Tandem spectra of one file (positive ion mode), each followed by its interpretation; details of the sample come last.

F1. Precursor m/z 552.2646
86.0970; 5.9%
87.0446; 39.7% = C4H7O2+
91.0548; 3.3%
95.0497; 3.3%
105.0551; 8.0% = C4H9O3+
109.0652; 4.7% = C7H9O+
155.0703; 100.0% = C8H11O3+
173.0810; 22.9% = C8H13O4+
191.0914; 12.8% = C8H15O5+
241.1066; 9.9% = C12H17O5+
259.1173; 29.5% = C12H19O6+
277.1277; 8.0% = C12H21O7+
345.1547; 12.7% = C16H25O8+
363.1646; 6.6% = C16H27O9+
Composition C24H42NO13+; not identified further. Retention time: 485 s.

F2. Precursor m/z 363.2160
79.0548; 36.0% = C6H7+
81.0705; 53.8% = C6H9+
91.0547; 34.6% = C7H7+
93.0704; 39.0% = C7H9+
101.0601; 34.5% = C5H9O2+
105.0702; 41.1% = C8H9+
109.0651; 63.5% = C7H9O+
117.0701; 33.6% = C9H9+
119.0857; 35.8% = C9H11+
121.0650; 31.8% = C8H9O+
131.0856; 38.5% = C10H11+
147.0804; 36.1% = C10H11O+
161.0960; 32.2% = C11H13O+
363.2151; 100.0% = precursor
C21H31O5+; most likely C21H30O5 as [M+H]+. No structure assigned. Retention time: 489 s.

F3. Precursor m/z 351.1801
79.0548; 95.9% = C6H7+
81.0704; 75.2% = C6H9+
91.0547; 77.7% = C7H7+
93.0704; 100.0% = C7H9+
95.0860; 77.4% = C7H11+
97.0652; 65.3% = C6H9O+
105.0702; 72.5% = C8H9+
107.0859; 63.0% = C8H11+
119.0857; 86.7% = C9H11+
121.1014; 60.9% = C9H13+
131.0856; 72.9% = C10H11+
133.1013; 98.1% = C10H13+
135.1168; 81.2% = C10H15+
161.1324; 73.2% = C12H17+
Composition C19H27O6+; not identified further. Retention time: 491 s.

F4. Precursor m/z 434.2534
91.0547; 52.0% = C7H7+
105.0703; 16.1% = C8H9+
120.0810; 19.3% = C8H10N+
131.0856; 13.0% = C10H11+
150.0913; 25.0% = C9H12NO+
158.0964; 23.7% = C11H12N+
162.1277; 13.5% = C11H16N+
240.1745; 12.0% = C17H22N+
268.1695; 41.6% = C18H22NO+
286.1801; 18.2% = C18H24NO2+
358.2013; 18.8% = C21H28NO4+
376.2119; 100.0% = C21H30NO5+
416.2434; 20.6% = C24H34NO5+
434.2546; 100.0% = precursor
C24H36NO6+; most likely C24H35NO6 as [M+H]+. No structure assigned. Retention time: 492 s.

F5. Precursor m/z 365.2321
79.0548; 82.0% = C6H7+
81.0705; 94.8% = C6H9+
91.0547; 93.7% = C7H7+
93.0703; 87.3% = C7H9+
95.0860; 59.6% = C7H11+
105.0702; 100.0% = C8H9+
107.0859; 65.1% = C8H11+
109.0651; 80.5% = C7H9O+
119.0857; 73.0% = C9H11+
121.0650; 69.5% = C8H9O+
131.0856; 75.2% = C10H11+
133.1012; 72.3% = C10H13+
137.0597; 61.7% = C8H9O2+
145.1011; 59.2% = C11H13+
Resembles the [M+H]+ spectrum of 7-hydroxy-1,4a-dimethyl-9-oxo-7-propan-2-yl-2,3,4,4b,5,6,10,10a-octahydrophenanthrene-1-carboxylic acid (CC(C)C1(O)C=C2C(=O)CC3C(C)(C(=O)O)CCCC3(C)C2CC1, m/z 335.2217); the precursor differs by +CH2O. That gives C21H32O5 ([M+H]+). The link is tentative. Retention time: 492 s.

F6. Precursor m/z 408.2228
83.0497; 100.0% = C5H7O+
87.0446; 66.7% = C4H7O2+
101.0602; 94.8% = C5H9O2+
105.0550; 6.5% = C4H9O3+
115.0757; 20.3% = C6H11O2+
119.0705; 48.2% = C5H11O3+
155.0703; 45.8% = C8H11O3+
169.0860; 26.3% = C9H13O3+
173.0810; 22.0% = C8H13O4+
187.0966; 18.9% = C9H15O4+
205.1070; 29.4% = C9H17O5+
219.1224; 7.8% = C10H19O5+
273.1329; 8.7% = C13H21O6+
291.1435; 6.7% = C13H23O7+
C18H34NO9+; most likely C18H30O9 as [M+NH4]+. No structure assigned. Retention time: 492 s.

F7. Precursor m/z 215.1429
95.0496; 12.9% = C6H7O+
105.0703; 8.6% = C8H9+
119.0857; 12.8% = C9H11+
131.0857; 9.3% = C10H11+
145.1012; 19.2% = C11H13+
155.0856; 9.6% = C12H11+
157.1012; 10.6% = C12H13+
159.0805; 15.8% = C11H11O+
173.0961; 10.1% = C12H13O+
173.1324; 8.8% = C13H17+
182.1091; 9.8% = C14H14+•
187.1481; 9.4% = C14H19+
197.1325; 27.2% = C15H17+
215.1431; 100.0% = precursor
Composition C15H19O+; not identified further. Retention time: 493 s.

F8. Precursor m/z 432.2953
95.0860; 14.6% = C7H11+
107.0859; 27.2% = C8H11+
119.0857; 14.4% = C9H11+
133.1013; 30.4% = C10H13+
135.0805; 15.9% = C9H11O+
151.1118; 47.5% = C10H15O+
161.0961; 16.6% = C11H13O+
163.1117; 15.7% = C11H15O+
179.1067; 50.3% = C11H15O2+
311.2001; 32.2%
329.2109; 56.6% = C21H29O3+
347.2216; 100.0% = C21H31O4+
365.2323; 74.1% = C21H33O5+
379.2482; 19.8% = C22H35O5+
Composition C22H42NO7+; not identified further. Retention time: 494 s.

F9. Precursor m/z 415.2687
81.0705; 45.2% = C6H9+
93.0704; 46.6% = C7H9+
95.0860; 40.1% = C7H11+
107.0859; 65.8% = C8H11+
119.0858; 47.1% = C9H11+
133.1012; 74.5% = C10H13+
135.0805; 43.5% = C9H11O+
151.1117; 88.9% = C10H15O+
161.0960; 44.3% = C11H13O+
179.1066; 75.6% = C11H15O2+
311.2010; 44.1% = C21H27O2+
329.2108; 79.2% = C21H29O3+
347.2216; 100.0% = C21H31O4+
365.2323; 42.0% = C21H33O5+
C22H39O7+; most likely C22H38O7 as [M+H]+. No structure assigned. Retention time: 494 s.

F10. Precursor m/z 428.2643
93.0704; 11.8% = C7H9+
95.0497; 11.5% = C6H7O+
109.0651; 11.7% = C7H9O+
125.0599; 18.1% = C7H9O2+
143.0703; 16.8% = C7H11O3+
163.1117; 37.8% = C11H15O+
181.1223; 100.0% = C11H17O2+
195.1015; 13.5% = C11H15O3+
301.1797; 12.3% = C19H25O3+
311.1638; 12.5% = C20H23O3+
329.1745; 22.9% = C20H25O4+
347.1842; 14.7%
361.2015; 19.1% = C21H29O5+
379.2133; 11.3%
C22H38NO7+; most likely C22H34O7 as [M+NH4]+. No structure assigned. Retention time: 495 s.

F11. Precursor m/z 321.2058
79.0548; 68.6% = C6H7+
81.0705; 90.3% = C6H9+
91.0547; 70.4% = C7H7+
93.0704; 82.5% = C7H9+
95.0860; 66.8% = C7H11+
105.0703; 76.9% = C8H9+
109.0651; 75.7% = C7H9O+
119.0857; 78.5% = C9H11+
131.0856; 77.2% = C10H11+
145.1012; 74.4% = C11H13+
169.1011; 83.1% = C13H13+
183.1169; 62.1%
211.1482; 100.0% = C16H19+
285.1852; 61.6% = C19H25O2+
C19H29O4+; most likely C19H28O4 as [M+H]+. No structure assigned. Retention time: 501 s.

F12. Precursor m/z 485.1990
81.0704; 0.8%
93.0704; 0.7%
105.0702; 0.8%
119.0857; 0.8%
127.0367; 1.4%
195.0628; 16.8% = C8H12NaO4+
209.0784; 19.8% = C9H14NaO4+
213.0733; 16.3% = C8H14NaO5+
281.0993; 8.9% = C12H18NaO6+
295.1151; 40.6% = C13H20NaO6+
299.1100; 26.8% = C12H20NaO7+
381.1518; 20.5% = C17H26NaO8+
385.1468; 8.4% = C16H26NaO9+
485.1994; 100.0% = precursor
C21H34NaO11+; most likely C21H34O11 as [M+Na]+. No structure assigned. Retention time: 502 s.
Structure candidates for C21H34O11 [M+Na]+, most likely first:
- COC(=O)CC(C)OC(=O)CC(C)OC(=O)CC(C)OC(=O)CC(C)OC(=O)CC(C)O (in silico), p=0.23
- none of these, p=0.77

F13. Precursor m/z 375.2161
79.0549; 28.0% = C6H7+
81.0705; 26.2% = C6H9+
91.0547; 29.3% = C7H7+
93.0704; 28.5% = C7H9+
105.0703; 31.2% = C8H9+
107.0496; 22.3% = C7H7O+
109.0652; 33.3% = C7H9O+
117.0701; 21.2% = C9H9+
119.0858; 25.8% = C9H11+
129.0700; 23.4% = C10H9+
131.0856; 31.7% = C10H11+
143.0856; 24.8% = C11H11+
145.1012; 21.4% = C11H13+
375.2150; 100.0% = precursor
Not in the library, but it fragments like Canrenoic acid (CC12CCC(=O)C=C1C=CC1C2CCC2(C)C1CCC2(O)CCC(=O)O) offset by +15.9949 = +O. Likely C22H30O5, observed as [M+H]+. Most simply an extra oxygen (hydroxylated or oxidized form), position undetermined. The formula is firmer than the structure. Retention time: 504 s.

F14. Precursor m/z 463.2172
81.0705; 3.9%
87.0446; 83.9% = C4H7O2+
101.0602; 38.2% = C5H9O2+
105.0550; 6.0% = C4H9O3+
109.0651; 4.0% = C7H9O+
119.0705; 37.1% = C5H11O3+
155.0703; 100.0% = C8H11O3+
173.0810; 26.1% = C8H13O4+
187.0963; 6.7% = C9H15O4+
191.0916; 8.5% = C8H15O5+
205.1070; 21.2% = C9H17O5+
241.1063; 5.5% = C12H17O5+
259.1172; 14.3% = C12H19O6+
291.1439; 7.7% = C13H23O7+
C21H35O11+; most likely C21H34O11 as [M+H]+. No structure assigned. Retention time: 505 s.

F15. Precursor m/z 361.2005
79.0548; 42.1% = C6H7+
81.0704; 56.0% = C6H9+
91.0547; 45.1% = C7H7+
93.0704; 49.8% = C7H9+
95.0860; 37.5% = C7H11+
105.0703; 46.8% = C8H9+
107.0858; 35.1% = C8H11+
109.0651; 44.7% = C7H9O+
119.0858; 42.9% = C9H11+
131.0856; 38.5% = C10H11+
133.1012; 35.6% = C10H13+
145.1011; 36.5% = C11H13+
329.1745; 54.5%
361.1992; 100.0% = precursor
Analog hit: Hydrocortisone | CC12CCC(=O)C=C1CCC1C2C(O)CC2(C)C1CCC2(O)C(=O)CO | [M+H]+ | delta -2.0157 | -H2. Ion C21H29O5+, neutral C21H28O5. The formula is firmer than the structure. Retention time: 512 s.

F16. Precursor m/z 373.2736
79.0548; 30.2% = C6H7+
81.0705; 32.8% = C6H9+
91.0547; 27.8% = C7H7+
93.0704; 37.3% = C7H9+
95.0860; 22.7% = C7H11+
105.0703; 32.1% = C8H9+
107.0859; 25.2% = C8H11+
109.0652; 21.4% = C7H9O+
117.0701; 23.0% = C9H9+
119.0858; 27.4% = C9H11+
131.0856; 32.2% = C10H11+
145.1012; 31.6% = C11H13+
159.1168; 21.7% = C12H15+
355.2631; 100.0% = C24H35O2+
Composition C24H37O3+; not identified further. Retention time: 522 s.

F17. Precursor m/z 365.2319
79.0548; 37.5% = C6H7+
81.0705; 39.0% = C6H9+
91.0547; 43.0% = C7H7+
93.0704; 37.7% = C7H9+
101.0601; 26.2% = C5H9O2+
105.0702; 34.5% = C8H9+
109.0651; 35.1% = C7H9O+
119.0857; 32.0% = C9H11+
121.0650; 24.0% = C8H9O+
129.0547; 23.0% = C6H9O3+
131.0856; 29.6% = C10H11+
133.1013; 27.3% = C10H13+
137.0597; 100.0% = C8H9O2+
347.2579; 80.4%
C21H33O5+; most likely C21H32O5 as [M+H]+. No structure assigned. Retention time: 529 s.

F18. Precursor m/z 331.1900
79.0548; 73.6% = C6H7+
81.0704; 85.5% = C6H9+
91.0547; 79.9% = C7H7+
93.0703; 78.8% = C7H9+
105.0702; 76.6% = C8H9+
107.0858; 74.1% = C8H11+
117.0700; 79.7% = C9H9+
119.0857; 71.3% = C9H11+
129.0699; 83.5% = C10H9+
131.0856; 100.0% = C10H11+
143.0855; 98.5% = C11H11+
145.1011; 85.5% = C11H13+
169.1010; 84.0% = C13H13+
331.1894; 98.3% = precursor
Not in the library, but it fragments like 9-hydroxy-1,4a-dimethyl-7-propan-2-yl-2,3,4,9,10,10a-hexahydrophenanthrene-1-carboxylic acid (CC(C)c1ccc2c(c1)C(O)CC1C(C)(C(=O)O)CCCC21C) offset by +13.9793 = +O -H2. Ion C20H27O4+, neutral C20H26O4. The formula is firmer than the structure. Retention time: 535 s.

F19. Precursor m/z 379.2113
79.0548; 73.6% = C6H7+
81.0705; 98.0% = C6H9+
91.0547; 77.4% = C7H7+
93.0704; 81.9% = C7H9+
95.0860; 73.8% = C7H11+
105.0702; 100.0% = C8H9+
109.0651; 87.5% = C7H9O+
119.0857; 80.0% = C9H11+
121.0650; 74.6% = C8H9O+
131.0856; 77.9% = C10H11+
133.1013; 68.9% = C10H13+
147.0804; 64.9% = C10H11O+
149.0598; 66.2%
379.2095; 82.4% = precursor
Tentative: 18-hydroxycortisol (C21H30O6, [M+H]+), CC12CCC(=O)C=C1CCC1C2C(O)CC2(CO)C1CCC2(O)C(=O)CO, or a close isomer. Could also be 6-beta-Hydroxycortisol (CC12CCC(=O)C=C1C(O)CC1C2C(O)CC2(C)C1CCC2(O)C(=O)CO). Retention time: 535 s.

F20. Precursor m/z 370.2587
81.0705; 46.9% = C6H9+
91.0547; 49.4% = C7H7+
93.0703; 51.3% = C7H9+
95.0496; 47.6% = C6H7O+
95.0860; 59.3% = C7H11+
105.0702; 56.5% = C8H9+
107.0859; 48.4% = C8H11+
109.0651; 88.3% = C7H9O+
117.0701; 43.4% = C9H9+
129.0700; 53.8% = C10H9+
131.0856; 100.0% = C10H11+
135.0805; 45.8% = C9H11O+
145.1012; 62.3% = C11H13+
165.1274; 43.3% = C11H17O+
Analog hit: 7-hydroxy-1,4a-dimethyl-9-oxo-7-propan-2-yl-2,3,4,4b,5,6,10,10a-octahydrophenanthrene-1-carboxylic acid | CC(C)C1(O)C=C2C(=O)CC3C(C)(C(=O)O)CCCC3(C)C2CC1 | [M+NH4]+ | delta +18.0106 | +H2O. Ion formula C20H36NO5+. The link is tentative. Retention time: 539 s.

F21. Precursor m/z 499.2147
195.0629; 8.3% = C8H12NaO4+
209.0784; 20.2% = C9H14NaO4+
213.0733; 12.6% = C8H14NaO5+
223.0939; 10.5% = C10H16NaO4+
227.0880; 4.2%
281.0992; 2.2% = C12H18NaO6+
295.1152; 16.8% = C13H20NaO6+
299.1100; 13.3% = C12H20NaO7+
309.1307; 29.6% = C14H22NaO6+
313.1256; 13.1% = C13H22NaO7+
385.1468; 1.9% = C16H26NaO9+
395.1677; 19.6% = C18H28NaO8+
399.1627; 6.0% = C17H28NaO9+
499.2151; 100.0% = precursor
C22H36NaO11+; most likely C22H36O11 as [M+Na]+. No structure assigned. Retention time: 542 s.

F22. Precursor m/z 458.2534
91.0547; 74.1% = C7H7+
107.0859; 25.6% = C8H11+
120.0810; 25.8% = C8H10N+
131.0856; 30.5% = C10H11+
133.0649; 34.4% = C9H9O+
135.0805; 41.8% = C9H11O+
149.0961; 67.8% = C10H13O+
159.0804; 33.2% = C11H11O+
167.0854; 24.2% = C13H11+
173.0960; 23.7% = C12H13O+
177.0909; 24.6% = C11H13O2+
289.1585; 48.8%
382.2007; 100.0% = C23H28NO4+
440.2430; 33.6% = C26H34NO5+
Composition C26H36NO6+; not identified further. Retention time: 542 s.

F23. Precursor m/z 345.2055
79.0548; 44.4% = C6H7+
81.0705; 62.2% = C6H9+
91.0547; 41.5% = C7H7+
93.0703; 49.8% = C7H9+
95.0860; 39.3% = C7H11+
105.0702; 53.3% = C8H9+
107.0859; 38.4% = C8H11+
109.0651; 56.4% = C7H9O+
119.0857; 44.7% = C9H11+
131.0855; 43.8% = C10H11+
145.1011; 42.8% = C11H13+
147.0804; 38.0% = C10H11O+
295.1683; 38.3%
345.2058; 100.0% = precursor
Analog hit: 9-hydroxy-1,4a-dimethyl-7-propan-2-yl-2,3,4,9,10,10a-hexahydrophenanthrene-1-carboxylic acid | CC(C)c1ccc2c(c1)C(O)CC1C(C)(C(=O)O)CCCC21C | [M+H]+ | delta +27.9949 | +CO. Formula C21H28O4, [M+H]+. The formula is firmer than the structure. Retention time: 543 s.

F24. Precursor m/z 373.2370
79.0548; 84.8% = C6H7+
81.0705; 75.8% = C6H9+
91.0547; 95.5% = C7H7+
93.0703; 93.8% = C7H9+
105.0702; 100.0% = C8H9+
107.0495; 66.6%
109.0651; 75.1% = C7H9O+
117.0701; 76.5% = C9H9+
119.0857; 83.9% = C9H11+
129.0699; 65.4% = C10H9+
131.0856; 83.3% = C10H11+
135.0805; 80.6% = C9H11O+
143.0855; 61.0% = C11H11+
147.0804; 61.4%
[M+H]+ of C23H32O4. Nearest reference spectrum Prorenoate, CC12CCC(=O)C=C1C1CC1C1C2CCC2(C)C1CCC2(O)CCC(=O)O; the fit is partial, so an isomer is as likely. Retention time: 543 s.

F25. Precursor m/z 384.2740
81.0705; 82.3% = C6H9+
91.0547; 100.0% = C7H7+
93.0704; 76.5% = C7H9+
105.0702; 73.1% = C8H9+
117.0701; 94.3% = C9H9+
119.0857; 76.5% = C9H11+
129.0700; 59.8% = C10H9+
131.0856; 83.3% = C10H11+
133.1013; 93.3% = C10H13+
139.0753; 61.8% = C8H11O2+
143.0855; 62.6% = C11H11+
145.1012; 62.2% = C11H13+
161.0960; 96.9% = C11H13O+
183.1168; 57.6% = C14H15+
Composition C21H38NO5+; not identified further. Retention time: 544 s.

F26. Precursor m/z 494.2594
83.0497; 100.0% = C5H7O+
87.0446; 64.0% = C4H7O2+
101.0601; 64.0% = C5H9O2+
115.0756; 11.8% = C6H11O2+
119.0705; 32.6% = C5H11O3+
155.0702; 92.0% = C8H11O3+
169.0860; 30.7% = C9H13O3+
173.0809; 27.4% = C8H13O4+
187.0965; 16.1% = C9H15O4+
191.0914; 7.6% = C8H15O5+
205.1069; 24.4% = C9H17O5+
259.1173; 19.5% = C12H19O6+
273.1329; 13.6% = C13H21O6+
291.1436; 18.0% = C13H23O7+
C22H40NO11+; most likely C22H36O11 as [M+NH4]+. No structure assigned. Class: Carboxylic acids and derivatives. Retention time: 548 s.

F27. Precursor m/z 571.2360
109.0650; 0.8%
127.0368; 1.1%
195.0627; 20.7% = C8H12NaO4+
209.0783; 16.5% = C9H14NaO4+
213.0732; 13.3% = C8H14NaO5+
281.0993; 22.1% = C12H18NaO6+
295.1150; 32.2% = C13H20NaO6+
299.1099; 18.1% = C12H20NaO7+
367.1361; 3.5% = C16H24NaO8+
381.1517; 22.5% = C17H26NaO8+
385.1466; 14.6% = C16H26NaO9+
467.1886; 13.3% = C21H32NaO10+
471.1836; 5.5% = C20H32NaO11+
571.2358; 100.0% = precursor
C25H40NaO13+; most likely C25H40O13 as [M+Na]+. No structure assigned. Retention time: 553 s.
Structure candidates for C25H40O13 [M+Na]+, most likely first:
- COC(=O)CC(C)OC(=O)CC(C)OC(=O)CC(C)OC(=O)CC(C)OC(=O)CC(C)OC(=O)CC(C)O (in silico), p=0.18
- CCC(O)C(=O)OC(CC)C(=O)OC(CC)C(=O)OC(CC)C(=O)OC(CC)C(=O)OC(CC)C(=O)OC, p=0.04
- none of these, p=0.78

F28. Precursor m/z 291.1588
75.0447; 29.4% = C3H7O2+
85.0290; 6.0% = C4H5O2+
93.0704; 5.2% = C7H9+
107.0859; 6.4% = C8H11+
109.0287; 20.4% = C6H5O2+
135.0805; 7.6% = C9H11O+
151.0754; 8.2% = C9H11O2+
157.1012; 5.1% = C12H13+
173.0961; 6.7% = C12H13O+
215.1428; 5.1% = C15H19O+
231.1378; 14.0% = C15H19O2+
233.1535; 9.9% = C15H21O2+
259.1328; 100.0% = C16H19O3+
291.1582; 12.4% = precursor
Composition C17H23O4+; not identified further. Retention time: 554 s.

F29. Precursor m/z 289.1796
81.0705; 42.9% = C6H9+
91.0547; 37.4% = C7H7+
93.0704; 33.2% = C7H9+
105.0702; 41.5% = C8H9+
107.0858; 34.5% = C8H11+
119.0857; 41.5% = C9H11+
121.1014; 36.0% = C9H13+
131.0857; 44.0% = C10H11+
145.1012; 38.6% = C11H13+
149.0598; 47.4% = C9H9O2+
187.1481; 33.7%
215.0704; 34.8%
271.1693; 59.7% = C18H23O2+
289.1801; 100.0% = precursor
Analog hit: FA 18:4+1O | CCC=CCC1C(=O)C=CC1CCCCCCCC(=O)O | [M+H-H2O]+ | delta +13.9793 | +O -H2. That gives C18H25O3+. Treat the relationship as a lead only. Retention time: 556 s.

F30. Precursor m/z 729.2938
86.0969; 6.4%
109.0650; 6.5% = C7H9O+
195.0629; 51.7% = C8H12NaO4+
213.0733; 15.9% = C8H14NaO5+
281.0995; 84.1% = C12H18NaO6+
299.1100; 17.3% = C12H20NaO7+
367.1366; 39.7% = C16H24NaO8+
385.1470; 16.7% = C16H26NaO9+
453.1732; 23.4% = C20H30NaO10+
471.1829; 10.4% = C20H32NaO11+
539.2095; 13.0% = C24H36NaO12+
557.2205; 6.6% = C24H38NaO13+
625.2460; 7.0% = C28H42NaO14+
729.2911; 100.0% = precursor
C32H50NaO17+; most likely C32H50O17 as [M+Na]+. No structure assigned. Class: Carboxylic acids and derivatives. Retention time: 559 s.
Structure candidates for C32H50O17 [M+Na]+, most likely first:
- CC(O)CC(=O)OC(C)CC(=O)OC(C)CC(=O)OC(C)CC(=O)OC(C)CC(=O)OC(C)CC(=O)OC(C)CC(=O)OC(C)CC(=O)O (in silico), p=0.21
- CCC(O)C(=O)OC(CC)C(=O)OC(CC)C(=O)OC(CC)C(=O)OC(CC)C(=O)OC(CC)C(=O)OC(CC)C(=O)OC(CC)C(=O)O, p=0.07
- none of these, p=0.72

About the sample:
Source given for the study: environmental samples
Instrument: Q Exactive
Run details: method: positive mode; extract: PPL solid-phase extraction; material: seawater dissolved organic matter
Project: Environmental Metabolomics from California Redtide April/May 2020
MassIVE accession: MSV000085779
